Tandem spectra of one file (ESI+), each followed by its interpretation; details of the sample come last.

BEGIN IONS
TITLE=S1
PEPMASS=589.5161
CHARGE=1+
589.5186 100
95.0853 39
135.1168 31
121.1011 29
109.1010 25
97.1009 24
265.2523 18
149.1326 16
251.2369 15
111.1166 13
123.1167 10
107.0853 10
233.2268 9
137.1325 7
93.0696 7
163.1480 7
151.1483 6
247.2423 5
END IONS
The ion is C38H69O4+. Likely class: Glycerolipids. RT = 71.0 min.
Annotated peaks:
- 93.0696 C7H9+
- 95.0853 C7H11+
- 97.1009 C7H13+
- 107.0853 C8H11+
- 109.1010 C8H13+
- 111.1166 C8H15+
- 121.1011 C9H13+
- 123.1167 C9H15+
- 135.1168 C10H15+
- 137.1325 C10H17+
- 149.1326 C11H17+
- 151.1483 C11H19+
- 163.1480 C12H19+
- 233.2268 C17H29+
- 247.2423 C18H31+
- 251.2369 C17H31O+
- 265.2523 C18H33O+
- 589.5186 C38H69O4+ precursor

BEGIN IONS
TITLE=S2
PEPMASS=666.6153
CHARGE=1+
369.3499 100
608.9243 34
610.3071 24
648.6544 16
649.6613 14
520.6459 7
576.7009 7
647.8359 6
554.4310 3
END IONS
[M+NH4]+ of CE 18:2, C45H76O2 (rule-based lipid annotation). RT = 72.7 min.
Annotated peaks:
- 369.3499 C27H45+

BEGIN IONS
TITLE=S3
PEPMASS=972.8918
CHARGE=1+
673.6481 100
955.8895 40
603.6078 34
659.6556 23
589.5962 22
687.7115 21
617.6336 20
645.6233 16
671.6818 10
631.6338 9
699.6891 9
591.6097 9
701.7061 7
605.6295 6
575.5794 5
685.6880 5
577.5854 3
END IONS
The ion is C62H118NO6+. Likely class: Glycerolipids. RT = 72.8 min.
Annotated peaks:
- 591.6097 C40H79O2+
- 603.6078 C41H79O2+
- 673.6481 C45H85O3+
- 685.6880 C47H89O2+
- 955.8895 C62H117NO5+•

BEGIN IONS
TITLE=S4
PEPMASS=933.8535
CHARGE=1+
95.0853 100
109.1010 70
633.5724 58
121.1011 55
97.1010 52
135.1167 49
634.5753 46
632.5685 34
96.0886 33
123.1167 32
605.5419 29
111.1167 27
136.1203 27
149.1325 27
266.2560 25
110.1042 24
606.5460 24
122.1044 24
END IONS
Best ion formula, uncertain: C58H113N2O6+. Another ion of the same compound would help confirm this. RT = 72.0 min.
Annotated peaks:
- 95.0853 C7H11+
- 97.1010 C7H13+
- 109.1010 C8H13+
- 111.1167 C8H15+
- 121.1011 C9H13+
- 123.1167 C9H15+
- 135.1167 C10H15+
- 149.1325 C11H17+
- 606.5460 C38H72NO4+
- 634.5753 C40H76NO4+

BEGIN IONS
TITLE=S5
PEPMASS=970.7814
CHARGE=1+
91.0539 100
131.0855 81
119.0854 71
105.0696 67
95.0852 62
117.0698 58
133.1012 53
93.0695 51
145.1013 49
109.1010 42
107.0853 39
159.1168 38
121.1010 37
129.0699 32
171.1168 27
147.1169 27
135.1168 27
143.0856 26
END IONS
Best ion formula, uncertain: C63H104NO6+. RT = 69.4 min.
Annotated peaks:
- 91.0539 C7H7+
- 93.0695 C7H9+
- 95.0852 C7H11+
- 105.0696 C8H9+
- 107.0853 C8H11+
- 109.1010 C8H13+
- 117.0698 C9H9+
- 119.0854 C9H11+
- 121.1010 C9H13+
- 129.0699 C10H9+
- 131.0855 C10H11+
- 133.1012 C10H13+
- 135.1168 C10H15+
- 143.0856 C11H11+
- 145.1013 C11H13+
- 147.1169 C11H15+
- 159.1168 C12H15+
- 171.1168 C13H15+

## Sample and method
Source: Homo sapiens
Acquired on: LTQ Orbitrap Velos
Time: 3 hours
Material: Calu-3 2B4 cells
Treatment: mock infection
Method: lipidomics, positive mode
Data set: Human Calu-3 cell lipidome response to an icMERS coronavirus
